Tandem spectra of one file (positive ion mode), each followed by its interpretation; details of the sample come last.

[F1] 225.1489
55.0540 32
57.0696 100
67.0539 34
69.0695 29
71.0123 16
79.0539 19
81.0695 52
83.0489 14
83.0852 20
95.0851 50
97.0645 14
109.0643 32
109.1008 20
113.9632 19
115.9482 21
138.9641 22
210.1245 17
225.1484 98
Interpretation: C13H21O3+; most likely C13H20O3 as [M+H]+. No structure assigned. Eluted at 8.6 min.
Possible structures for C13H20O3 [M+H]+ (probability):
- 0.12 6-butan-2-yl-4-hydroxy-3-(2-methylpropyl)pyran-2-one, CCC(C)c1cc(O)c(CC(C)C)c(=O)o1
- 0.88 other
Peak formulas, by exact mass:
- 55.0540 = C4H7+ (C9H14O3 lost)
- 57.0696 = C4H9+ (C9H12O3 lost)
- 67.0539 = C5H7+ (C8H14O3 lost)
- 69.0695 = C5H9+ (C8H12O3 lost)
- 71.0123 = C3H3O2+ (C10H18O lost)
- 79.0539 = C6H7+ (C7H14O3 lost)
- 81.0695 = C6H9+ (C7H12O3 lost)
- 83.0489 = C5H7O+ (C8H14O2 lost)
- 83.0852 = C6H11+ (C7H10O3 lost)
- 95.0851 = C7H11+ (C6H10O3 lost)
- 97.0645 = C6H9O+ (C7H12O2 lost)
- 109.0643 = C7H9O+ (C6H12O2 lost)
- 109.1008 = C8H13+ (C5H8O3 lost)
- 210.1245 = C12H18O3+•
- 225.1484 = precursor

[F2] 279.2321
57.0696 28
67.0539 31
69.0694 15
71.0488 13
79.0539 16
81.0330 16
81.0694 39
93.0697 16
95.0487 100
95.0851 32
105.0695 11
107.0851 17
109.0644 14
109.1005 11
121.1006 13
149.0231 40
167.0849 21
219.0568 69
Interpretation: Ion formula C18H31O2+; adduct and structure open. Eluted at 10.4 min.
Peak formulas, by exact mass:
- 57.0696 = C4H9+
- 67.0539 = C5H7+
- 69.0694 = C5H9+
- 71.0488 = C4H7O+
- 79.0539 = C6H7+
- 81.0330 = C5H5O+ (C13H26O lost)
- 81.0694 = C6H9+ (C12H22O2 lost)
- 93.0697 = C7H9+ (C11H22O2 lost)
- 95.0487 = C6H7O+ (C12H24O lost)
- 95.0851 = C7H11+ (C11H20O2 lost)
- 105.0695 = C8H9+ (C10H22O2 lost)
- 107.0851 = C8H11+ (C10H20O2 lost)
- 109.0644 = C7H9O+ (C11H22O lost)
- 109.1005 = C8H13+ (C10H18O2 lost)
- 121.1006 = C9H13+ (C9H18O2 lost)

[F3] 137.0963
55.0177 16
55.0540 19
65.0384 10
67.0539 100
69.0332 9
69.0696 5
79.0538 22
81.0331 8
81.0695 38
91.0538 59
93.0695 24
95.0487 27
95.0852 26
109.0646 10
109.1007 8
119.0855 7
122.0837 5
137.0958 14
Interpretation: Ion formula C9H13O+; adduct and structure open. Eluted at 4.7 min.
Peak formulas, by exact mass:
- 55.0177 = C3H3O+ (C6H10 lost)
- 55.0540 = C4H7+ (C5H6O lost)
- 65.0384 = C5H5+ (C4H8O lost)
- 67.0539 = C5H7+ (C4H6O lost)
- 69.0332 = C4H5O+ (C5H8 lost)
- 69.0696 = C5H9+ (C4H4O lost)
- 79.0538 = C6H7+ (C3H6O lost)
- 81.0331 = C5H5O+ (C4H8 lost)
- 81.0695 = C6H9+ (C3H4O lost)
- 91.0538 = C7H7+ (C2H6O lost)
- 93.0695 = C7H9+ (C2H4O lost)
- 95.0487 = C6H7O+ (C3H6 lost)
- 95.0852 = C7H11+ (C2H2O lost)
- 109.0646 = C7H9O+ (C2H4 lost)
- 109.1007 = C8H13+ (CO lost)
- 119.0855 = C9H11+ (H2O lost)
- 137.0958 = precursor

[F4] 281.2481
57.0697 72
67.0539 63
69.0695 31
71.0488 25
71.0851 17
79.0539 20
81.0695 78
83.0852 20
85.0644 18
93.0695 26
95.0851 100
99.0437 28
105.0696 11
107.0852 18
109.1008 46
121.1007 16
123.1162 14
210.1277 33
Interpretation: Ion formula C18H33O2+; adduct and structure open. Another ion of the same compound would help confirm this. Eluted at 9.8 min.
Peak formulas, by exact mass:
- 57.0697 = C4H9+
- 67.0539 = C5H7+
- 69.0695 = C5H9+
- 71.0488 = C4H7O+
- 71.0851 = C5H11+
- 79.0539 = C6H7+
- 81.0695 = C6H9+
- 83.0852 = C6H11+ (C12H22O2 lost)
- 85.0644 = C5H9O+ (C13H24O lost)
- 93.0695 = C7H9+ (C11H24O2 lost)
- 95.0851 = C7H11+ (C11H22O2 lost)
- 99.0437 = C5H7O2+ (C13H26 lost)
- 105.0696 = C8H9+ (C10H24O2 lost)
- 107.0852 = C8H11+ (C10H22O2 lost)
- 109.1008 = C8H13+ (C10H20O2 lost)
- 121.1007 = C9H13+ (C9H20O2 lost)
- 123.1162 = C9H15+ (C9H18O2 lost)

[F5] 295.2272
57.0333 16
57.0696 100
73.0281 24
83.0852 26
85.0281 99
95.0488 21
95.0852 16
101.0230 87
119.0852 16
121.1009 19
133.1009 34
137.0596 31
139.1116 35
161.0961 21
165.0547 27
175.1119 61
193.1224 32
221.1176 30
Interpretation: Ion formula C18H31O3+; adduct and structure open. Eluted at 10.1 min.
Peak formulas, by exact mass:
- 57.0333 = C3H5O+
- 57.0696 = C4H9+
- 73.0281 = C3H5O2+
- 83.0852 = C6H11+
- 85.0281 = C4H5O2+
- 95.0488 = C6H7O+
- 95.0852 = C7H11+
- 101.0230 = C4H5O3+ (C14H26 lost)
- 119.0852 = C9H11+ (C9H20O3 lost)
- 121.1009 = C9H13+ (C9H18O3 lost)
- 133.1009 = C10H13+ (C8H18O3 lost)
- 137.0596 = C8H9O2+ (C10H22O lost)
- 139.1116 = C9H15O+ (C9H16O2 lost)
- 161.0961 = C11H13O+ (C7H18O2 lost)
- 193.1224 = C12H17O2+ (C6H14O lost)

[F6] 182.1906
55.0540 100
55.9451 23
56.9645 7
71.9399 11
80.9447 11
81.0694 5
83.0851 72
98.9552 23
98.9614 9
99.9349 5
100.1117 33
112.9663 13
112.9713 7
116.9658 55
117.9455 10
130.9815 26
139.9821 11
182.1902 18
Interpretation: Ion formula C12H24N+; adduct and structure open. Class: Organonitrogen compounds. Eluted at 5.0 min.
Peak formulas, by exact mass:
- 55.0540 = C4H7+ (C8H17N lost)
- 81.0694 = C6H9+ (C6H15N lost)
- 83.0851 = C6H11+ (C6H13N lost)
- 100.1117 = C6H14N+ (C6H10 lost)
- 182.1902 = precursor

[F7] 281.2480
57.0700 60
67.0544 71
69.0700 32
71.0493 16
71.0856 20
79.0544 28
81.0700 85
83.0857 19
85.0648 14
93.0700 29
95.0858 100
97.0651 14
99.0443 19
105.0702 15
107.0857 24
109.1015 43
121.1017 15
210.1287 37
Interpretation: Ion formula C18H33O2+; adduct and structure open. Class: Fatty Acyls. Eluted at 8.9 min.
Peak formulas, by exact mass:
- 57.0700 = C4H9+
- 67.0544 = C5H7+
- 69.0700 = C5H9+
- 71.0493 = C4H7O+
- 71.0856 = C5H11+
- 79.0544 = C6H7+
- 81.0700 = C6H9+
- 83.0857 = C6H11+ (C12H22O2 lost)
- 85.0648 = C5H9O+ (C13H24O lost)
- 93.0700 = C7H9+ (C11H24O2 lost)
- 95.0858 = C7H11+ (C11H22O2 lost)
- 97.0651 = C6H9O+ (C12H24O lost)
- 99.0443 = C5H7O2+ (C13H26 lost)
- 105.0702 = C8H9+ (C10H24O2 lost)
- 107.0857 = C8H11+ (C10H22O2 lost)
- 109.1015 = C8H13+ (C10H20O2 lost)
- 121.1017 = C9H13+ (C9H20O2 lost)

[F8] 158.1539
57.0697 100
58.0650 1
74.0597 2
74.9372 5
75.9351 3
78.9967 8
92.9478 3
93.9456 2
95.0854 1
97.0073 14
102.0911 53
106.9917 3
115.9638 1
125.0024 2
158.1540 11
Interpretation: C9H20NO+; most likely C9H19NO as [M+H]+. No structure assigned. Eluted at 8.4 min.
Peak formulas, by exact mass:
- 57.0697 = C4H9+ (C5H11NO lost)
- 102.0911 = C5H12NO+ (C4H8 lost)
- 158.1540 = precursor

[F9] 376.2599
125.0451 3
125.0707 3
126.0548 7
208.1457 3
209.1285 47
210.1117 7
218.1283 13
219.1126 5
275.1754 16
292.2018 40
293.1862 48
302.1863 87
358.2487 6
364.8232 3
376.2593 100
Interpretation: Ion formula C21H34N3O3+; adduct and structure open. Class: Benzene and substituted derivatives. Eluted at 9.5 min.
Peak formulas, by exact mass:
- 126.0548 = C6H8NO2+
- 209.1285 = C11H17N2O2+ (C10H17NO lost)
- 210.1117 = C11H16NO3+ (C10H18N2 lost)
- 218.1283 = C12H16N3O+ (C9H18O2 lost)
- 219.1126 = C12H15N2O2+ (C9H19NO lost)
- 275.1754 = C16H23N2O2+ (C5H11NO lost)
- 292.2018 = C16H26N3O2+ (C5H8O lost)
- 293.1862 = C16H25N2O3+ (C5H9N lost)
- 302.1863 = C17H24N3O2+ (C4H10O lost)
- 358.2487 = C21H32N3O2+ (H2O lost)
- 376.2593 = precursor

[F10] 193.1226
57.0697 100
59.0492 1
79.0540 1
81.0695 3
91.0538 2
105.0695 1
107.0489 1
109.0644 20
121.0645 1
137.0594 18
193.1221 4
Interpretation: Ion formula C12H17O2+; adduct and structure open. Class: Benzene and substituted derivatives. Eluted at 9.5 min.
Peak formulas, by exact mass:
- 57.0697 = C4H9+ (C8H8O2 lost)
- 109.0644 = C7H9O+ (C5H8O lost)
- 137.0594 = C8H9O2+ (C4H8 lost)
- 193.1221 = precursor

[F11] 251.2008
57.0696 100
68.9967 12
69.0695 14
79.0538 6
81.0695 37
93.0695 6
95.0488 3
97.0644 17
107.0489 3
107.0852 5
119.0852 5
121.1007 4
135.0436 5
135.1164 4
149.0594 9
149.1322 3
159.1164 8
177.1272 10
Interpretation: C16H27O2+; most likely C16H26O2 as [M+H]+. No structure assigned. Eluted at 10.2 min.
Peak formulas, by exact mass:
- 57.0696 = C4H9+ (C12H18O2 lost)
- 68.9967 = C3HO2+ (C13H26 lost)
- 69.0695 = C5H9+ (C11H18O2 lost)
- 79.0538 = C6H7+ (C10H20O2 lost)
- 81.0695 = C6H9+ (C10H18O2 lost)
- 93.0695 = C7H9+ (C9H18O2 lost)
- 97.0644 = C6H9O+ (C10H18O lost)
- 107.0852 = C8H11+ (C8H16O2 lost)
- 119.0852 = C9H11+ (C7H16O2 lost)
- 177.1272 = C12H17O+ (C4H10O lost)

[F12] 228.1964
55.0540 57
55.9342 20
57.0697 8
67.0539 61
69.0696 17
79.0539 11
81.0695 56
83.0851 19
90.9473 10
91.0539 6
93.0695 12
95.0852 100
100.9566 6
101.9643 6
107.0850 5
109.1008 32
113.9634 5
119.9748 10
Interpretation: Ion formula C13H26NO2+; adduct and structure open. Eluted at 8.3 min.
Peak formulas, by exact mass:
- 55.0540 = C4H7+ (C9H19NO2 lost)
- 57.0697 = C4H9+ (C9H17NO2 lost)
- 67.0539 = C5H7+ (C8H19NO2 lost)
- 69.0696 = C5H9+ (C8H17NO2 lost)
- 79.0539 = C6H7+ (C7H19NO2 lost)
- 81.0695 = C6H9+ (C7H17NO2 lost)
- 83.0851 = C6H11+ (C7H15NO2 lost)
- 91.0539 = C7H7+ (C6H19NO2 lost)
- 93.0695 = C7H9+ (C6H17NO2 lost)
- 95.0852 = C7H11+ (C6H15NO2 lost)
- 107.0850 = C8H11+ (C5H15NO2 lost)
- 109.1008 = C8H13+ (C5H13NO2 lost)

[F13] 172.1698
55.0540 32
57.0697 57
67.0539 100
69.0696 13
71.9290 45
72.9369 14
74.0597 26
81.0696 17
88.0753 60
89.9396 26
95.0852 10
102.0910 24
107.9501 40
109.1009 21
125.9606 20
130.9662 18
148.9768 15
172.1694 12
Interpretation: C10H22NO+; most likely C10H21NO as [M+H]+. No structure assigned. Eluted at 9.4 min.
Possible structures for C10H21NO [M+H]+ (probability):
- 0.44 Decanamide, CCCCCCCCCC(N)=O
- 0.56 other
Peak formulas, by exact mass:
- 55.0540 = C4H7+ (C6H15NO lost)
- 57.0697 = C4H9+ (C6H13NO lost)
- 67.0539 = C5H7+ (C5H15NO lost)
- 69.0696 = C5H9+ (C5H13NO lost)
- 74.0597 = C3H8NO+ (C7H14 lost)
- 81.0696 = C6H9+ (C4H13NO lost)
- 88.0753 = C4H10NO+ (C6H12 lost)
- 95.0852 = C7H11+ (C3H11NO lost)
- 102.0910 = C5H12NO+ (C5H10 lost)
- 109.1009 = C8H13+ (C2H9NO lost)
- 172.1694 = precursor

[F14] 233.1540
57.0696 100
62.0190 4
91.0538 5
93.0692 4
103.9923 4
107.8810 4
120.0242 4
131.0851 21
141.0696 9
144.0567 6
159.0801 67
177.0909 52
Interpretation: Ion formula C15H21O2+; adduct and structure open. Eluted at 9.8 min.
Peak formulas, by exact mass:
- 57.0696 = C4H9+ (C11H12O2 lost)
- 91.0538 = C7H7+ (C8H14O2 lost)
- 93.0692 = C7H9+ (C8H12O2 lost)
- 131.0851 = C10H11+ (C5H10O2 lost)
- 159.0801 = C11H11O+ (C4H10O lost)
- 177.0909 = C11H13O2+ (C4H8 lost)

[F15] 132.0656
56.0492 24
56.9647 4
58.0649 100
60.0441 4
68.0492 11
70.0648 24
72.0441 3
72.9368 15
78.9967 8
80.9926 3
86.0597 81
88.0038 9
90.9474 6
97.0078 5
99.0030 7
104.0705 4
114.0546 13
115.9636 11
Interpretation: C5H10NO3+; most likely C5H9NO3 as [M+H]+. No structure assigned. Eluted at 6.3 min.
Peak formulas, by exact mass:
- 56.0492 = C3H6N+ (C2H4O3 lost)
- 58.0649 = C3H8N+ (C2H2O3 lost)
- 68.0492 = C4H6N+ (CH2O2 + H2O lost)
- 70.0648 = C4H8N+ (CH2O3 lost)
- 86.0597 = C4H8NO+ (CH2O2 lost)
- 114.0546 = C5H8NO2+ (H2O lost)

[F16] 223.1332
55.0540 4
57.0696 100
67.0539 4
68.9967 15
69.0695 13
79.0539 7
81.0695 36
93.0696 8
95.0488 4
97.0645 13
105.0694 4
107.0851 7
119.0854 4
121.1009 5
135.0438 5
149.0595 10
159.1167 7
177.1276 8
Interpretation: Ion formula C13H19O3+; adduct and structure open. Eluted at 8.4 min.
Peak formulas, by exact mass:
- 55.0540 = C4H7+ (C9H12O3 lost)
- 57.0696 = C4H9+ (C9H10O3 lost)
- 68.9967 = C3HO2+ (C10H18O lost)
- 69.0695 = C5H9+ (C8H10O3 lost)
- 79.0539 = C6H7+ (C7H12O3 lost)
- 81.0695 = C6H9+ (C7H10O3 lost)
- 93.0696 = C7H9+ (C6H10O3 lost)
- 97.0645 = C6H9O+ (C7H10O2 lost)
- 105.0694 = C8H9+ (C5H10O3 lost)
- 107.0851 = C8H11+ (C5H8O3 lost)
- 119.0854 = C9H11+ (C4H8O3 lost)
- 121.1009 = C9H13+ (C4H6O3 lost)
- 135.0438 = C8H7O2+ (C5H12O lost)
- 149.0595 = C9H9O2+ (C4H10O lost)
- 159.1167 = C12H15+ (CH2O2 + H2O lost)
- 177.1276 = C12H17O+ (CH2O2 lost)

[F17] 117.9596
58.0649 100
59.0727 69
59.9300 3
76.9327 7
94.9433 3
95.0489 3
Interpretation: No confident match or formula. Eluted at 7.2 min.

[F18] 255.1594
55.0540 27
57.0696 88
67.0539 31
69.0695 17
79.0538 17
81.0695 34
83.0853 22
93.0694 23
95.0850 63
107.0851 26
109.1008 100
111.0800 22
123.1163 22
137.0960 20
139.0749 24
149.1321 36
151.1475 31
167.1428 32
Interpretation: C14H23O4+; most likely C14H22O4 as [M+H]+. No structure assigned. Eluted at 8.7 min.
Peak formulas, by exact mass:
- 55.0540 = C4H7+
- 57.0696 = C4H9+ (C10H14O4 lost)
- 67.0539 = C5H7+ (C9H16O4 lost)
- 69.0695 = C5H9+ (C9H14O4 lost)
- 79.0538 = C6H7+ (C8H16O4 lost)
- 81.0695 = C6H9+ (C8H14O4 lost)
- 83.0853 = C6H11+ (C8H12O4 lost)
- 93.0694 = C7H9+ (C7H14O4 lost)
- 95.0850 = C7H11+ (C7H12O4 lost)
- 107.0851 = C8H11+ (C6H12O4 lost)
- 109.1008 = C8H13+ (C6H10O4 lost)
- 111.0800 = C7H11O+ (C7H12O3 lost)
- 123.1163 = C9H15+ (C5H8O4 lost)
- 137.0960 = C9H13O+ (C5H10O3 lost)
- 139.0749 = C8H11O2+ (C6H12O2 lost)
- 149.1321 = C11H17+ (C3H6O4 lost)
- 151.1475 = C11H19+ (C3H4O4 lost)
- 167.1428 = C11H19O+ (C3H4O3 lost)

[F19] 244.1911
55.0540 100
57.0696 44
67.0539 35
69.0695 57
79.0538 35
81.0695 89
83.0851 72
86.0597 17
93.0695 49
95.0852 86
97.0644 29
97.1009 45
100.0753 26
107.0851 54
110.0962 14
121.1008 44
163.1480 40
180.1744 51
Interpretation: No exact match. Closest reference: Brassylic acid, O=C(O)CCCCCCCCCCCC(=O)O ([M+H]+ 245.1747), shifted by -0.9840 (+HN -O). So [M+H]+ of C13H25NO3. Likely change: O replaced by NH (such as acid to amide). The formula is firmer than the structure. Eluted at 7.5 min.
Peak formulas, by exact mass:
- 55.0540 = C4H7+ (C9H19NO3 lost)
- 57.0696 = C4H9+ (C9H17NO3 lost)
- 67.0539 = C5H7+ (C8H19NO3 lost)
- 69.0695 = C5H9+ (C8H17NO3 lost)
- 79.0538 = C6H7+ (C7H19NO3 lost)
- 81.0695 = C6H9+ (C7H17NO3 lost)
- 83.0851 = C6H11+ (C7H15NO3 lost)
- 93.0695 = C7H9+ (C6H17NO3 lost)
- 95.0852 = C7H11+ (C6H15NO3 lost)
- 97.0644 = C6H9O+ (C7H17NO2 lost)
- 97.1009 = C7H13+ (C6H13NO3 lost)
- 100.0753 = C5H10NO+ (C8H16O2 lost)
- 107.0851 = C8H11+ (C5H15NO3 lost)
- 110.0962 = C7H12N+ (C6H14O3 lost)
- 121.1008 = C9H13+ (C4H13NO3 lost)
- 163.1480 = C12H19+ (CH7NO3 lost)
- 180.1744 = C12H22N+ (CH2O2 + H2O lost)

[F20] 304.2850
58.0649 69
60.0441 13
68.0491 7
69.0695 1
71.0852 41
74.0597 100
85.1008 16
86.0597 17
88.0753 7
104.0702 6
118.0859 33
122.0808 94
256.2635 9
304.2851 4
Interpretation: Ion formula C17H38NO3+; adduct and structure open. Eluted at 9.4 min.
Peak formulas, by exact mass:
- 58.0649 = C3H8N+
- 60.0441 = C2H6NO+
- 68.0491 = C4H6N+
- 71.0852 = C5H11+
- 74.0597 = C3H8NO+
- 85.1008 = C6H13+
- 86.0597 = C4H8NO+
- 88.0753 = C4H10NO+
- 104.0702 = C4H10NO2+
- 118.0859 = C5H12NO2+ (C12H26O lost)
- 122.0808 = C4H12NO3+ (C13H26 lost)
- 256.2635 = C16H34NO+ (CH4O2 lost)
- 304.2851 = precursor

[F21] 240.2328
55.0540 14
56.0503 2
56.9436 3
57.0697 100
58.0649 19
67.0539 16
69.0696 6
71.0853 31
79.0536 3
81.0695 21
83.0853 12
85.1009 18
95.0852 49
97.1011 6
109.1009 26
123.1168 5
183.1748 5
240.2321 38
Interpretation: Ion formula C15H30NO+; adduct and structure open. Eluted at 9.0 min.
Peak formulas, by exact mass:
- 55.0540 = C4H7+ (C11H23NO lost)
- 57.0697 = C4H9+ (C11H21NO lost)
- 58.0649 = C3H8N+ (C12H22O lost)
- 67.0539 = C5H7+ (C10H23NO lost)
- 69.0696 = C5H9+ (C10H21NO lost)
- 71.0853 = C5H11+ (C10H19NO lost)
- 81.0695 = C6H9+ (C9H21NO lost)
- 83.0853 = C6H11+ (C9H19NO lost)
- 85.1009 = C6H13+ (C9H17NO lost)
- 95.0852 = C7H11+ (C8H19NO lost)
- 97.1011 = C7H13+ (C8H17NO lost)
- 109.1009 = C8H13+ (C7H17NO lost)
- 123.1168 = C9H15+ (C6H15NO lost)
- 183.1748 = C12H23O+ (C3H7N lost)
- 240.2321 = precursor

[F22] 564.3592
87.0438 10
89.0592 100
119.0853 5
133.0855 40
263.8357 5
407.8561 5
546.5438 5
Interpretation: C24H50O13, seen as [M+NH4]+; assigned to dodecaethylene glycol, OCCOCCOCCOCCOCCOCCOCCOCCOCCOCCOCCOCCO. Class: Organooxygen compounds. Eluted at 4.5 min.
Possible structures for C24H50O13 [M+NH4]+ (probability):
- 0.94 dodecaethylene glycol, OCCOCCOCCOCCOCCOCCOCCOCCOCCOCCOCCOCCO
- 0.06 other
Peak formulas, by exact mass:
- 87.0438 = C4H7O2+
- 89.0592 = C4H9O2+ (*CCOCCO)
- 119.0853 = C9H11+
- 133.0855 = C6H13O3+ (*CCOCCOCCO)

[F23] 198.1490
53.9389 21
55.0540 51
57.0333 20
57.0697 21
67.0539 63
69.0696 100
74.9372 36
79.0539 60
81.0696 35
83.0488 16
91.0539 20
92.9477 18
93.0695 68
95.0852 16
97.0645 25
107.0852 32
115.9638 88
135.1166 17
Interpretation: Ion formula C11H20NO2+; adduct and structure open. Eluted at 5.9 min.
Peak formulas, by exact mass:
- 55.0540 = C4H7+ (C7H13NO2 lost)
- 57.0333 = C3H5O+ (C8H15NO lost)
- 57.0697 = C4H9+ (C7H11NO2 lost)
- 67.0539 = C5H7+ (C6H13NO2 lost)
- 69.0696 = C5H9+ (C6H11NO2 lost)
- 79.0539 = C6H7+ (C5H13NO2 lost)
- 81.0696 = C6H9+ (C5H11NO2 lost)
- 83.0488 = C5H7O+ (C6H13NO lost)
- 91.0539 = C7H7+ (C4H13NO2 lost)
- 93.0695 = C7H9+ (C4H11NO2 lost)
- 95.0852 = C7H11+ (C4H9NO2 lost)
- 97.0645 = C6H9O+ (C5H11NO lost)
- 107.0852 = C8H11+ (C3H9NO2 lost)
- 135.1166 = C10H15+ (CH5NO2 lost)

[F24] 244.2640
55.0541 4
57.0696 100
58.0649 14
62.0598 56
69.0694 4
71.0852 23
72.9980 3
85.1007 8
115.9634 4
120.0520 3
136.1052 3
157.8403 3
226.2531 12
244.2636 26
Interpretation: C15H34NO+; most likely C15H33NO as [M+H]+. No structure assigned. Eluted at 9.7 min.
Possible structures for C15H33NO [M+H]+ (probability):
- 0.15 2-(tridecan-2-ylamino)ethanol, CCCCCCCCCCCC(C)NCCO
- 0.85 other
Peak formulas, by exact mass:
- 57.0696 = C4H9+ (C11H25NO lost)
- 58.0649 = C3H8N+ (C12H26O lost)
- 62.0598 = C2H8NO+ (C13H26 lost)
- 69.0694 = C5H9+ (C10H25NO lost)
- 71.0852 = C5H11+ (C10H23NO lost)
- 85.1007 = C6H13+ (C9H21NO lost)
- 226.2531 = C15H32N+ (H2O lost)
- 244.2636 = precursor

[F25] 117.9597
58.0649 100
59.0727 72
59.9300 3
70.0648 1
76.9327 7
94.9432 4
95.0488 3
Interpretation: No annotation. Eluted at 9.9 min.

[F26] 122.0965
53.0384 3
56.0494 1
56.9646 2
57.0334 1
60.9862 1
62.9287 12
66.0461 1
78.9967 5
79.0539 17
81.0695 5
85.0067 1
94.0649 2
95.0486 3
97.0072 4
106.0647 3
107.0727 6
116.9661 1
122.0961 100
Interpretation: Ion formula C8H12N+; adduct and structure open. Class: Pyridines and derivatives. Eluted at 5.3 min.
Peak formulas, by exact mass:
- 53.0384 = C4H5+ (C4H7N lost)
- 56.0494 = C3H6N+ (C5H6 lost)
- 79.0539 = C6H7+ (C2H5N lost)
- 81.0695 = C6H9+ (C2H3N lost)
- 94.0649 = C6H8N+ (C2H4 lost)
- 106.0647 = C7H8N+ (CH4 lost)
- 107.0727 = C7H9N+•
- 122.0961 = precursor

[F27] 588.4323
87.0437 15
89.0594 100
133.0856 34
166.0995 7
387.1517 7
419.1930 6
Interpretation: C28H62NO11+; most likely C28H58O11 as [M+NH4]+. No structure assigned. Class: Organooxygen compounds. Eluted at 10.5 min.
Possible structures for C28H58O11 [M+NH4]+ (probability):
- 0.35 CCCCCCCCOCCOCCOCCOCCOCCOCCOCCOCCOCCOCCO
- 0.07 CCCCC(CC)COCCOCCOCCOCCOCCOCCOCCOCCOCCOCCO
- 0.58 other
Peak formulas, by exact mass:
- 87.0437 = C4H7O2+
- 89.0594 = C4H9O2+
- 133.0856 = C6H13O3+

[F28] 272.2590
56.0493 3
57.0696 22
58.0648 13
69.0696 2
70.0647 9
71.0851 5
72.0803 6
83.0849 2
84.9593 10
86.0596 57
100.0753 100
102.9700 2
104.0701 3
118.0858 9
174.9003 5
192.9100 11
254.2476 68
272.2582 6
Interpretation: Ion formula C16H34NO2+; adduct and structure open. Eluted at 9.2 min.
Peak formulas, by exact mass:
- 57.0696 = C4H9+
- 58.0648 = C3H8N+
- 70.0647 = C4H8N+
- 71.0851 = C5H11+
- 72.0803 = C4H10N+
- 86.0596 = C4H8NO+ (C12H26O lost)
- 100.0753 = C5H10NO+ (C11H24O lost)
- 118.0858 = C5H12NO2+ (C11H22 lost)
- 254.2476 = C16H32NO+ (H2O lost)
- 272.2582 = precursor

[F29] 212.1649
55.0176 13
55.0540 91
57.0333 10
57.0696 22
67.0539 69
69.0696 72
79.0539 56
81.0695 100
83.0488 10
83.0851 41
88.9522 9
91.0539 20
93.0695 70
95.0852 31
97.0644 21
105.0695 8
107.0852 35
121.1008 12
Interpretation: Ion formula C12H22NO2+; adduct and structure open. Eluted at 6.7 min.
Possible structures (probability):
- 0.06 12-amino-12-oxododecanoic acid, NC(=O)CCCCCCCCCCC(=O)O as [M+H-H2O]+ (in silico)
- 0.06 azacyclotridecane-2,13-dione, O=C1CCCCCCCCCCC(=O)N1 as [M+H]+
- 0.88 other
Peak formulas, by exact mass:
- 55.0176 = C3H3O+ (C9H19NO lost)
- 55.0540 = C4H7+ (C8H15NO2 lost)
- 57.0333 = C3H5O+ (C9H17NO lost)
- 57.0696 = C4H9+ (C8H13NO2 lost)
- 67.0539 = C5H7+ (C7H15NO2 lost)
- 69.0696 = C5H9+ (C7H13NO2 lost)
- 79.0539 = C6H7+ (C6H15NO2 lost)
- 81.0695 = C6H9+ (C6H13NO2 lost)
- 83.0488 = C5H7O+ (C7H15NO lost)
- 83.0851 = C6H11+ (C6H11NO2 lost)
- 91.0539 = C7H7+ (C5H15NO2 lost)
- 93.0695 = C7H9+ (C5H13NO2 lost)
- 95.0852 = C7H11+ (C5H11NO2 lost)
- 97.0644 = C6H9O+ (C6H13NO lost)
- 105.0695 = C8H9+ (C4H13NO2 lost)
- 107.0852 = C8H11+ (C4H11NO2 lost)
- 121.1008 = C9H13+ (C3H9NO2 lost)

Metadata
Run type: blank
Method: Orbitrap ID-X, LC-MS/MS
Title: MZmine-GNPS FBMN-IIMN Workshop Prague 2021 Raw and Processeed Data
